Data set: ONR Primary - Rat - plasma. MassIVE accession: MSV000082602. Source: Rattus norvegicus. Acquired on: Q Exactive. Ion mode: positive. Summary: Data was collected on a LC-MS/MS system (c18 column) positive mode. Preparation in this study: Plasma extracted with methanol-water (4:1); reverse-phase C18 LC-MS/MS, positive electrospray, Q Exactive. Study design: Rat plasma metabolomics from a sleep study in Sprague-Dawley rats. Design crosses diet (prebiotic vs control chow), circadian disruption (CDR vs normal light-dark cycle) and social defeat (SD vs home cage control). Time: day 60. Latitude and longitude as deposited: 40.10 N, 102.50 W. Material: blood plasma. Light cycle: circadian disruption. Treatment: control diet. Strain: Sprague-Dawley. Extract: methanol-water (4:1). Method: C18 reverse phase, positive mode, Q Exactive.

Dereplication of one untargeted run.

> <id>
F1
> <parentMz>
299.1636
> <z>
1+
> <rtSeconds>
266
105.1221/52
107.0855/62 C8H11+
112.0993/325
127.1697/51
131.0854/91 C10H11+
133.0652/92 C9H9O+
145.1015/474 C11H13+
155.0856/999 C12H11+
211.1477/266 C16H19+ (C3H4O3 lost)
253.1584/627 C18H21O+ (CH2O2 lost)
253.1851/63
253.1920/57
295.8731/54
299.1638/832 C19H23O3+ (precursor)
ID: Ion formula C19H23O3+; adduct and structure open. (p = 1.00)

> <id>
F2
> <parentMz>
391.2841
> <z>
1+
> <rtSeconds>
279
81.0698/129 C6H9+
95.0852/91 C7H11+
105.0699/274 C8H9+
107.0857/102 C8H11+
109.1017/83 C8H13+
133.1011/274 C10H13+
145.1010/116 C11H13+
147.1168/94 C11H15+
159.1171/827 C12H15+
161.1328/101 C12H17+
173.1322/124 C13H17+
185.1321/140 C14H17+
199.1480/103 C15H19+
213.1629/150 C16H21+
337.2521/134 C24H33O+ (3 H2O lost)
338.0157/72
355.2623/999 C24H35O2+ (2 H2O lost)
373.2731/260 C24H37O3+ (H2O lost)
ID: Ion formula C24H39O4+; adduct and structure open. Class: Steroids and steroid derivatives. (p = 1.00)

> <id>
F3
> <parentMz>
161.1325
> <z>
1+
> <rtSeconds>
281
69.0702/50 C5H9+ (C7H8 lost)
78.9309/55
79.0544/67 C6H7+ (C6H10 lost)
81.0701/194 C6H9+ (C6H8 lost)
84.9599/82
91.0540/203 C7H7+ (C5H10 lost)
93.0699/93 C7H9+ (C5H8 lost)
105.0698/387 C8H9+ (C4H8 lost)
114.0552/65
119.0854/449 C9H11+ (C3H6 lost)
119.9569/119
133.1011/321 C10H13+ (C2H4 lost)
138.0342/213
161.1325/999 C12H17+ (precursor)
ID: Ion formula C12H17+; adduct and structure open. (p = 1.00).
Candidates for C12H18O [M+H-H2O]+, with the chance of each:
  CC1(C)C2CC=C(C3(O)CC3)C1C2 0.13
  2-ethenyl-6-ethylidenebicyclo[2.2.2]octan-2-ol, C=CC1(O)CC2CCC1C(=CC)C2 0.08
  not listed 0.79

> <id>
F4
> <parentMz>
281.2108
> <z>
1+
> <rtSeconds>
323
57.0703/35 C4H9+
67.0545/39 C5H7+
69.0700/56 C5H9+
71.0861/41 C5H11+
81.0698/186 C6H9+
83.0855/83 C6H11+
95.0854/203 C7H11+
107.0851/46 C8H11+
115.8540/46
121.1011/75 C9H13+
161.1334/71 C12H17+
239.2010/59 C15H27O2+ (C2H2O lost)
253.2165/74 C16H29O2+ (CO lost)
281.2109/999 C17H29O3+ (precursor)
ID: Ion formula C17H29O3+; adduct and structure open. (p = 0.99)

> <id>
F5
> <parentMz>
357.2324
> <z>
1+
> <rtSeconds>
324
50.0111/23
56.0387/24
105.1157/27
124.9731/25
161.1540/26
310.7426/28
312.0232/30
327.1843/240
342.2087/345 C24H26N2+•
357.2330/999 C25H29N2+ (precursor)
ID: Ion formula C25H29N2+; adduct and structure open. (p = 0.91).
Candidates, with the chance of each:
  CN1C(=CC=CC2=[N+](C)c3ccccc3C2(C)C)C(C)(C)c2ccccc21 as [M]+ 0.09
  Cc1cc(C)c2c(c1)Cc1c(-c3ccc(N(C)C)cc3)cc(N(C)C)cc1-2 as [M+H]+ 0.04
  not listed 0.87

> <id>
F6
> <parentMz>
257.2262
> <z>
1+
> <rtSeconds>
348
57.0702/40 C4H9+
93.0695/39 C7H9+
97.1012/38 C7H13+
109.1012/80 C8H13+
119.0860/47 C9H11+
123.1171/42 C9H15+
133.1004/47 C10H13+
140.0683/41
149.1320/57 C11H17+
159.1175/46 C12H15+ (C7H14 lost)
161.1319/65 C12H17+ (C7H12 lost)
166.0621/40
171.1496/41
175.1487/44 C13H19+ (C6H10 lost)
187.1472/56 C14H19+ (C5H10 lost)
201.1638/216 C15H21+ (C4H8 lost)
207.1020/40
257.2262/999 C19H29+ (precursor)
ID: Ion formula C19H29+; adduct and structure open. (p = 0.99)

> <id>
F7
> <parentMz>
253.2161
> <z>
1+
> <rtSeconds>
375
55.0546/116 C4H7+
67.0545/336 C5H7+
69.0702/332 C5H9+
71.0493/111 C4H7O+
81.0700/503 C6H9+
83.0858/333 C6H11+
93.0700/113 C7H9+
95.0856/999 C7H11+
97.1014/214 C7H13+
107.0855/90 C8H11+
109.1013/409 C8H13+
121.1011/376 C9H13+
123.1169/121 C9H15+
135.1168/648 C10H15+
217.1946/120 C16H25+ (2 H2O lost)
220.8838/258
230.8907/91
253.2155/498 C16H29O2+ (precursor)
ID: Ion formula C16H29O2+; adduct and structure open. Class: Fatty Acyls. (p = 1.00)

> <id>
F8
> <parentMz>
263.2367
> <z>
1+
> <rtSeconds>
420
67.0545/269 C5H7+
69.0703/147 C5H9+
81.0699/809 C6H9+
83.0857/220 C6H11+
93.0697/91 C7H9+
95.0855/974 C7H11+
97.1012/166 C7H13+
107.0855/176 C8H11+
109.1013/534 C8H13+
121.1011/103 C9H13+
123.1166/167 C9H15+
133.1011/164 C10H13+
135.1165/222 C10H15+
149.1324/200 C11H17+
161.1321/72 C12H17+
189.1643/73 C14H21+ (C4H10O lost)
245.2261/464 C18H29+ (H2O lost)
263.2369/999 C18H31O+ (precursor)
ID: Ion formula C18H31O+; adduct and structure open. (p = 1.00)

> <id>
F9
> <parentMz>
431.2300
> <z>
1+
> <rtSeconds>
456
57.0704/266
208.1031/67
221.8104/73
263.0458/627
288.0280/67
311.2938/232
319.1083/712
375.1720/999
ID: Unknown.

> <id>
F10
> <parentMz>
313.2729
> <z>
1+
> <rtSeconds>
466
57.0340/221 C3H5O+
57.0703/603 C4H9+
67.0545/135 C5H7+
69.0702/144 C5H9+
71.0858/438 C5H11+
81.0702/168 C6H9+
83.0858/197 C6H11+
85.1012/276 C6H13+
95.0855/337 C7H11+
97.1012/106 C7H13+
109.1009/156 C8H13+
123.1171/54 C9H15+
192.9085/38
218.8691/50
239.2371/36 C16H31O+ (C3H6O2 lost)
257.2469/95 C16H33O2+ (C3H4O lost)
258.8626/31
313.2735/999 C19H37O3+ (precursor)
ID: Ion formula C19H37O3+; adduct and structure open. (p = 1.00)

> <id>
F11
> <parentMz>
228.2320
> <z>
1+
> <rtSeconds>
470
55.0547/68 C4H7+
57.0704/55 C4H9+
64.9381/24
69.0701/149 C5H9+
70.0654/122 C4H8N+
78.0133/25
83.0855/35 C6H11+
84.0809/215 C5H10N+
111.9547/29
228.2324/999 C14H30NO+ (precursor)
ID: Ion formula C14H30NO+; adduct and structure open. (p = 1.00)

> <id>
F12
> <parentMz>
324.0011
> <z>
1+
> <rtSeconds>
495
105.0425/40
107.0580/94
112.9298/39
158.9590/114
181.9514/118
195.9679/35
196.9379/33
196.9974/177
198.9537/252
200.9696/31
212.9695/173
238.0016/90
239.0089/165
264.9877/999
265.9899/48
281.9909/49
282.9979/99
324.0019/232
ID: Not annotated.

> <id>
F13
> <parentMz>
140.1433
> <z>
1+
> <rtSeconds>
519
55.0547/36 C4H7+ (C5H11N lost)
57.9353/62
58.0656/52 C3H8N+ (C6H10 lost)
74.0967/44 C4H12N+ (C5H6 lost)
81.0700/20 C6H9+ (C3H9N lost)
83.0857/379 C6H11+ (C3H7N lost)
84.0809/142 C5H10N+ (C4H8 lost)
98.9612/25
116.9719/345
123.1168/123 C9H15+ (NH3 lost)
140.1433/999 C9H18N+ (precursor)
ID: Likely formula C9H17N ([M+H]+, ion C9H18N+). (p = 0.91).
Candidates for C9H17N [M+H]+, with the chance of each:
  2,4,4,5,5-pentamethyl-3H-pyrrole, CC1=NC(C)(C)C(C)(C)C1 0.09
  2,2,4,6-tetramethyl-3,4-dihydro-1H-pyridine, CC1=CC(C)CC(C)(C)N1 0.07
  2,6-dimethylhept-5-en-1-imine, CC(C)=CCCC(C)C=N 0.03
  not listed 0.81

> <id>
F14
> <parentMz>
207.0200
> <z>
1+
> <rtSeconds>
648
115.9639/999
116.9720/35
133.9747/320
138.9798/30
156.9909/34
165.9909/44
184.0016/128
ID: No annotation.

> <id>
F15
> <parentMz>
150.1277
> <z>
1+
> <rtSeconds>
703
109.0760/25
113.0816/18
122.0967/29 C8H12N+ (C2H4 lost)
135.1045/20 C9H13N+•
150.1278/999 C10H16N+ (precursor)
ID: Ion formula C10H16N+; adduct and structure open. (p = 1.00)
